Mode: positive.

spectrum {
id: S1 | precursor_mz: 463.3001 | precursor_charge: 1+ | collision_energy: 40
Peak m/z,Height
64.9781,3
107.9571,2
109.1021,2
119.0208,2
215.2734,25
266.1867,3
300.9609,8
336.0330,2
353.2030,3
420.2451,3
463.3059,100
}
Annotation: No annotation. Retention 415 s.

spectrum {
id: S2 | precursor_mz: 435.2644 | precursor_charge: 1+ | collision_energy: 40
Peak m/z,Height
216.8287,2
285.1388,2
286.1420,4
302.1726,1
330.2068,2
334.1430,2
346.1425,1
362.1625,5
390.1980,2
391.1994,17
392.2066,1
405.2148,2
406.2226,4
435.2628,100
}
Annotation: Not annotated. Retention 412 s.

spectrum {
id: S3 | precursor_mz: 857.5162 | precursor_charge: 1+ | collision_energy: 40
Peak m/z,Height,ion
67.0549,10,C5H7+
81.0704,11,C6H9+
95.0861,11,C7H11+
203.0531,5,C6H12NaO6+
283.0190,100,C6H13NaO9P+
283.0550,4,
300.9659,5,
575.5029,11,C35H68NaO4+
597.4871,6,
857.5165,14,C43H79NaO13P+ (precursor)
}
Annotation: C43H79NaO13P+; most likely C43H79O13P as [M+Na]+. No structure assigned. Class: Glycerophospholipids. Retention 404 s.

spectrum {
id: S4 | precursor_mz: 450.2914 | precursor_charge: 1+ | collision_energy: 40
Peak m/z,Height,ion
50.0303,2,
50.0333,2,
272.1312,1,
285.1394,3,C20H17N2+
300.9539,1,
301.1702,3,C21H21N2+
329.2016,2,C23H25N2+
377.1891,7,
392.2208,1,
406.2277,17,C28H28N3+
407.2293,2,
420.2437,2,C29H30N3+
421.2501,4,
450.2903,100,C31H36N3+ (precursor)
}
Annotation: Ion formula C31H36N3+; adduct and structure open. Class: Benzene and substituted derivatives. Retention 405 s.

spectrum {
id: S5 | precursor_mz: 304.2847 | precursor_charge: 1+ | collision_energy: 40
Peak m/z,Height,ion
56.0503,6,C3H6N+
57.0707,6,C4H9+
58.0659,5,C3H8N+
71.0862,3,C5H11+
74.0607,8,C3H8NO+
88.0762,22,C4H10NO+
91.0547,2,C7H7+
109.0651,2,C7H9O+
118.0865,5,C5H12NO2+
122.0813,6,C4H12NO3+
256.2635,34,C16H34NO+
257.2668,3,
286.2748,2,C17H36NO2+
304.2861,100,C17H38NO3+ (precursor)
}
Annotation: Ion formula C17H38NO3+; adduct and structure open. Class: Organonitrogen compounds. Retention 421 s.

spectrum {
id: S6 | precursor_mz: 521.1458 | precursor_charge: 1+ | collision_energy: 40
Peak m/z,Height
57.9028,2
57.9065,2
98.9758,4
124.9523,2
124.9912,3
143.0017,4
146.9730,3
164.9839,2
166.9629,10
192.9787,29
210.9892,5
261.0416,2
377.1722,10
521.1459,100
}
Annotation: Unknown. Retention 404 s.

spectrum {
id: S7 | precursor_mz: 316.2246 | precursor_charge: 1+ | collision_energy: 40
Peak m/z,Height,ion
57.0706,12,C4H9+
70.0658,7,C4H8N+
71.0862,6,C5H11+
85.1016,3,C6H13+
88.0762,12,C4H10NO+
106.0866,20,C4H12NO2+
216.0494,3,
316.2249,100,C18H31NNaO2+ (precursor)
}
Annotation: Ion formula C18H31NNaO2+; adduct and structure open. Another ion of the same compound would help confirm this. Retention 429 s.

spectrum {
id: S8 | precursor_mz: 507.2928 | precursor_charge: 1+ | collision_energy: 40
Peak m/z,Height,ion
64.9779,1,
81.0702,1,C6H9+
104.1068,1,
175.8644,1,
181.1868,1,
203.0524,13,C6H12NaO6+
261.8305,1,
300.9786,4,
327.2305,3,C20H32NaO2+
507.2922,100,C26H44NaO8+ (precursor)
}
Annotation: C26H44NaO8+; most likely C26H44O8 as [M+Na]+. No structure assigned. Class: Prenol lipids. Retention 429 s.

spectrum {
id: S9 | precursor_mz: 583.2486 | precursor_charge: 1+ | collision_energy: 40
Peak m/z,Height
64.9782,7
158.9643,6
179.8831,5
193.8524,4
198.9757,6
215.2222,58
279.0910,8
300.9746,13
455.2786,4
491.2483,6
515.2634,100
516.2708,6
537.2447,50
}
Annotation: Unassigned. Retention 427 s.

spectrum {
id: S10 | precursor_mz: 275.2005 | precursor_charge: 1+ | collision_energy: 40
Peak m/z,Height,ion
81.0705,7,C6H9+
91.0547,12,C7H7+
93.0703,8,C7H9+
95.0861,7,C7H11+
105.0702,21,C8H9+
107.0857,7,C8H11+
119.0857,15,C9H11+
131.0860,6,C10H11+
133.1013,14,C10H13+
145.1013,7,C11H13+
147.1169,7,C11H15+
217.1683,11,
243.1365,15,
275.2006,100,C18H27O2+ (precursor)
}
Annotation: Ion formula C18H27O2+; adduct and structure open. Class: Fatty Acyls. Retention 422 s.

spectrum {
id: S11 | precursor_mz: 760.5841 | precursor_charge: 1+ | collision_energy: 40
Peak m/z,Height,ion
86.0970,19,C5H12N+
125.0000,17,C2H6O4P+
184.0734,100,C5H15NO4P+
}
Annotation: [M+H]+ of PC 34:1, C42H82NO8P (rule-based lipid annotation). Retention 415 s.

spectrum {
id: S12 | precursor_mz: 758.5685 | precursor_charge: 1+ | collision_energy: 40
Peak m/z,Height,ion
86.0969,20,C5H12N+
124.9999,17,C2H6O4P+
184.0734,100,C5H15NO4P+
}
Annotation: Lipid: PC 34:2 (C42H80NO8P, [M+H]+). Retention 407 s.

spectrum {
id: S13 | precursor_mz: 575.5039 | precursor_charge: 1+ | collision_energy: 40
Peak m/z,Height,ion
55.0549,9,C4H7+
57.0706,21,C4H9+
67.0549,33,C5H7+
69.0705,9,C5H9+
71.0862,12,C5H11+
79.0546,9,C6H7+
81.0704,36,C6H9+
83.0861,9,C6H11+
85.1018,7,C6H13+
93.0702,8,C7H9+
95.0860,30,C7H11+
109.1015,11,C8H13+
123.1170,7,C9H15+
575.5028,100,C37H67O4+ (precursor)
}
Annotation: C37H67O4+; most likely C37H68O5 as [M+H-H2O]+. No structure assigned. Class: Glycerolipids. Retention 409 s.

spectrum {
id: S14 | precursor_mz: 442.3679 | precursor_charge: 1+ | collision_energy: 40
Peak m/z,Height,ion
69.0705,2,C5H9+
95.0862,2,C7H11+
157.1010,2,C12H13+
218.0813,2,
240.1748,2,C17H22N+
258.1853,6,C17H24NO+
262.2527,2,
270.1859,2,C18H24NO+
312.2672,4,
396.3272,3,C27H42NO+
406.3470,2,C29H44N+
424.3574,41,C29H46NO+
425.3607,5,
442.3677,100,C29H48NO2+ (precursor)
}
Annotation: Ion formula C29H48NO2+; adduct and structure open. Retention 420 s.

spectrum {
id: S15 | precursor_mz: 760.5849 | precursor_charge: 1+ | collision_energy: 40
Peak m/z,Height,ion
86.0969,21,C5H12N+
125.0000,18,C2H6O4P+
184.0733,100,C5H15NO4P+
}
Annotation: [M+H]+ of PC 34:1, C42H82NO8P (rule-based lipid annotation). Retention 426 s.

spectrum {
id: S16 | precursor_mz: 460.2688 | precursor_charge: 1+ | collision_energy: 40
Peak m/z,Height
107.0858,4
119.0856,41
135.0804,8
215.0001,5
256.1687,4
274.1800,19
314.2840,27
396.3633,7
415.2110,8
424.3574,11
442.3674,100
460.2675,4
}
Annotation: No annotation. Retention 402 s.

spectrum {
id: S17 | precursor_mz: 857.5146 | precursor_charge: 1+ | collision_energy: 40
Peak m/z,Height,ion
67.0549,9,C5H7+
81.0705,8,C6H9+
95.0859,7,C7H11+
203.0525,5,C6H12NaO6+
283.0190,100,C6H13NaO9P+
300.9552,4,
575.5018,12,C35H68NaO4+
597.4837,7,
857.5161,13,C43H79NaO13P+ (precursor)
}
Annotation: C43H79NaO13P+; most likely C43H79O13P as [M+Na]+. No structure assigned. Class: Glycerophospholipids. Retention 416 s.

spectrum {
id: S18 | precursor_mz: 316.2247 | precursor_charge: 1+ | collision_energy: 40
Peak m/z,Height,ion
57.0707,5,C4H9+
69.0705,2,C5H9+
70.0658,2,C4H8N+
71.0862,3,C5H11+
81.0706,2,C6H9+
85.1017,1,C6H13+
88.0763,4,C4H10NO+
95.0861,2,C7H11+
106.0867,7,C4H12NO2+
217.2195,5,
217.2452,2,
299.1616,1,
300.9602,2,
316.2256,100,C18H31NNaO2+ (precursor)
}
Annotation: Ion formula C18H31NNaO2+; adduct and structure open. Another ion of the same compound would help confirm this. Retention 418 s.

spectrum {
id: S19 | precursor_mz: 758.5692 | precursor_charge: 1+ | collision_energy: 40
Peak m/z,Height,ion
86.0968,21,C5H12N+
124.9998,17,C2H6O4P+
184.0731,100,C5H15NO4P+
216.2079,4,
}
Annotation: phosphatidylcholine; PC 34:2; C42H80NO8P; [M+H]+. Sum composition; the individual chains are not resolved. Retention 417 s.

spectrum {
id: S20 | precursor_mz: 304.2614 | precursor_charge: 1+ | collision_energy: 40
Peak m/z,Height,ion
56.0503,21,C3H6N+
57.0707,17,C4H9+
58.0660,15,C3H8N+
67.0549,10,C5H7+
71.0862,11,C5H11+
74.0607,20,C3H8NO+
88.0762,67,C4H10NO+
90.9773,11,
91.0548,13,C7H7+
109.0648,9,C7H9O+
118.0867,17,
122.0814,17,
256.2636,100,C16H34NO+
300.9745,13,
}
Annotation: Ion formula C18H35NNaO+; adduct and structure open. Class: Fatty Acyls. Another ion of the same compound would help confirm this. Retention 424 s.

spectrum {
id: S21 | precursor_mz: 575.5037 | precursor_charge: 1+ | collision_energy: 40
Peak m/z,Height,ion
55.0550,8,C4H7+
57.0707,23,C4H9+
67.0549,31,C5H7+
69.0706,9,C5H9+
71.0862,14,C5H11+
79.0549,7,C6H7+
81.0704,37,C6H9+
83.0861,10,C6H11+
85.1015,8,C6H13+
93.0703,8,C7H9+
95.0860,31,C7H11+
109.1014,13,C8H13+
239.2371,7,C16H31O+
575.5031,100,C37H67O4+ (precursor)
}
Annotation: C37H67O4+; most likely C37H68O5 as [M+H-H2O]+. No structure assigned. Class: Glycerolipids. Retention 420 s.

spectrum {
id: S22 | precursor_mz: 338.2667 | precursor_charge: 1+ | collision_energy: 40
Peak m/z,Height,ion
55.0548,2,C4H7+
57.0706,2,C4H9+
62.9824,2,
67.0548,3,C5H7+
69.0706,3,C5H9+
70.0655,2,C4H8N+
81.0703,3,C6H9+
86.0606,5,C4H8NO+
95.0860,4,C7H11+
163.0096,2,
307.1885,2,
310.2734,2,C17H37NNaO2+
311.0470,5,
338.2690,100,C18H37NNaO3+ (precursor)
}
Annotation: Ion formula C18H37NNaO3+; adduct and structure open. Another ion of the same compound would help confirm this. Retention 407 s.

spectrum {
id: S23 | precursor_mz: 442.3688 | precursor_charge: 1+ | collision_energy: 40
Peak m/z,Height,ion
132.0809,2,C9H10N+
144.0809,3,C10H10N+
146.0968,3,C10H12N+
174.1276,4,C12H16N+
216.1919,3,
216.2188,2,
238.1602,3,C17H20N+
256.1685,3,
274.1816,2,C17H24NO2+
315.2916,2,
406.3471,6,C29H44N+
424.3578,29,C29H46NO+
425.3636,3,
442.3686,100,C29H48NO2+ (precursor)
}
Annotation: Ion formula C29H48NO2+; adduct and structure open. Retention 410 s.

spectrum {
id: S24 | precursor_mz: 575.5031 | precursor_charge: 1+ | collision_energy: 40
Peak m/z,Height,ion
55.0550,8,C4H7+
57.0707,21,C4H9+
67.0549,34,C5H7+
69.0705,8,C5H9+
71.0862,15,C5H11+
79.0548,9,C6H7+
81.0705,36,C6H9+
83.0861,8,C6H11+
85.1017,9,C6H13+
93.0703,8,C7H9+
95.0860,35,C7H11+
109.1014,13,C8H13+
239.2374,7,C16H31O+
575.5029,100,C37H67O4+ (precursor)
}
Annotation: C37H67O4+; most likely C37H68O5 as [M+H-H2O]+. No structure assigned. Class: Glycerolipids. Retention 431 s.

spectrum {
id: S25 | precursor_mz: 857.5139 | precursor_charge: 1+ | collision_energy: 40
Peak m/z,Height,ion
67.0548,8,C5H7+
81.0702,9,C6H9+
95.0859,7,C7H11+
203.0534,6,C6H12NaO6+
283.0190,100,C6H13NaO9P+
300.9788,9,
575.5017,12,C35H68NaO4+
597.4916,6,C39H65O4+
857.5157,15,C43H79NaO13P+ (precursor)
}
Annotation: C43H79NaO13P+; most likely C43H79O13P as [M+Na]+. No structure assigned. Class: Glycerophospholipids. Retention 403 s.

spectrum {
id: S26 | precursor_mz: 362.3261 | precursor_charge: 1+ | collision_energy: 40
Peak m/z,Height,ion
57.0707,4,C4H9+
70.0658,11,C4H8N+
72.0813,5,C4H10N+
88.0762,6,C4H10NO+
90.9771,6,
102.0917,4,C5H12NO+
132.1020,5,C6H14NO2+
146.1176,5,C7H16NO2+
158.9644,3,
215.0711,3,
226.9514,3,
256.2635,21,C16H34NO+
300.2896,29,C18H38NO2+
362.3263,100,C20H44NO4+ (precursor)
}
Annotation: Ion formula C20H44NO4+; adduct and structure open. Class: Organonitrogen compounds. Retention 403 s.

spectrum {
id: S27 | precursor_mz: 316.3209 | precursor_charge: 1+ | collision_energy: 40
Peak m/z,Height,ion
57.0706,11,C4H9+
70.0657,6,
71.0862,7,C5H11+
85.1016,4,C6H13+
88.0761,13,
106.0866,23,
216.2276,3,
316.3204,100,C19H42NO2+ (precursor)
}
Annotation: Ion formula C19H42NO2+; adduct and structure open. Retention 430 s.

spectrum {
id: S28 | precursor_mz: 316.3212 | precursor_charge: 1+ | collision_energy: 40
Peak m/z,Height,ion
57.0707,16,C4H9+
69.0707,1,C5H9+
70.0659,8,
71.0862,9,C5H11+
81.0706,1,C6H9+
85.1018,5,C6H13+
88.0762,15,
106.0866,24,
215.7778,2,
299.1628,1,
300.9653,1,
316.3207,100,C19H42NO2+ (precursor)
}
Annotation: Ion formula C19H42NO2+; adduct and structure open. Retention 420 s.

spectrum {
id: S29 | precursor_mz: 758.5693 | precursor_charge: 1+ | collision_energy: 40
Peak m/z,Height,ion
86.0969,22,C5H12N+
125.0000,18,C2H6O4P+
177.0549,5,C10H9O3+
184.0734,100,C5H15NO4P+
214.8231,5,
}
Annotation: phosphatidylcholine; PC 34:2; C42H80NO8P; [M+H]+. Only the total of carbons and double bonds is known. Retention 428 s.

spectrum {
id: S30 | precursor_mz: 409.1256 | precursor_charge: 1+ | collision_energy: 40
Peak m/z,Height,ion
55.0550,59,C4H7+
83.0497,100,C5H7O+
175.0393,11,C10H7O3+
215.0697,6,
227.0704,49,C14H11O3+
245.0806,12,
300.9725,5,
309.0738,7,C16H14NaO5+
327.1226,27,C19H19O5+
349.1058,12,C19H18NaO5+
}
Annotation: C21H22NaO7+; most likely C21H22O7 as [M+Na]+. No structure assigned. Class: Coumarins and derivatives. Retention 414 s.
Chance of each structure for C21H22O7 [M+Na]+: CC=C(C)C(=O)OC1C(OC(C)=O)c2c(ccc3ccc(=O)oc23)OC1(C)C (0.27); Samidin, CC(=O)OC1c2c(ccc3ccc(=O)oc23)OC(C)(C)C1OC(=O)C=C(C)C (0.22); CC=C(C)C(=O)OC1C(=O)Oc2c(ccc3c2C=CC(C)(C)O3)C1OC(C)=O (0.05); Isosamidin, CC(=O)OC1C(OC(=O)C=C(C)C)c2c(ccc3ccc(=O)oc23)OC1(C)C (0.04); not listed (0.42)

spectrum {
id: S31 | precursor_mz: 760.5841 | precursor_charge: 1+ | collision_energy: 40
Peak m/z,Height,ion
86.0969,20,C5H12N+
125.0000,17,C2H6O4P+
184.0734,100,C5H15NO4P+
214.8285,5,
}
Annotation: phosphatidylcholine; PC 34:1; C42H82NO8P; [M+H]+. Retention 404 s.

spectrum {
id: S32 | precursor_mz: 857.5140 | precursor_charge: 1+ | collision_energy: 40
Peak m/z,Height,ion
67.0548,8,C5H7+
69.0706,4,C5H9+
71.0861,4,C5H11+
81.0705,9,C6H9+
95.0862,9,C7H11+
203.0534,5,C6H12NaO6+
214.1353,24,C15H18O+•
283.0189,100,C6H13NaO9P+
575.5060,10,C37H67O4+
597.4832,6,
857.5188,13,C43H79NaO13P+ (precursor)
}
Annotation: C43H79NaO13P+; most likely C43H79O13P as [M+Na]+. No structure assigned. Class: Glycerophospholipids. Retention 405 s.

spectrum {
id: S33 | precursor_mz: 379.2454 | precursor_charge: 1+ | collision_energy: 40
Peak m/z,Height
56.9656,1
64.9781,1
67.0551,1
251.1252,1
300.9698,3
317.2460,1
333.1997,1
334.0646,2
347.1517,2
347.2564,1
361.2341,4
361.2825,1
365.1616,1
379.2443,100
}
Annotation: No confident match or formula. Retention 431 s.

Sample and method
Organism or sample type: Triticum aestivum
MS platform: Thermo Q Exactive HF-X Orbitrap
Run details: material: grain; method: positive polarity, C18; extract: 80% methanol; strain: Zhoumai 22; cultivar: ZM22; sample source: wheat grains
Title: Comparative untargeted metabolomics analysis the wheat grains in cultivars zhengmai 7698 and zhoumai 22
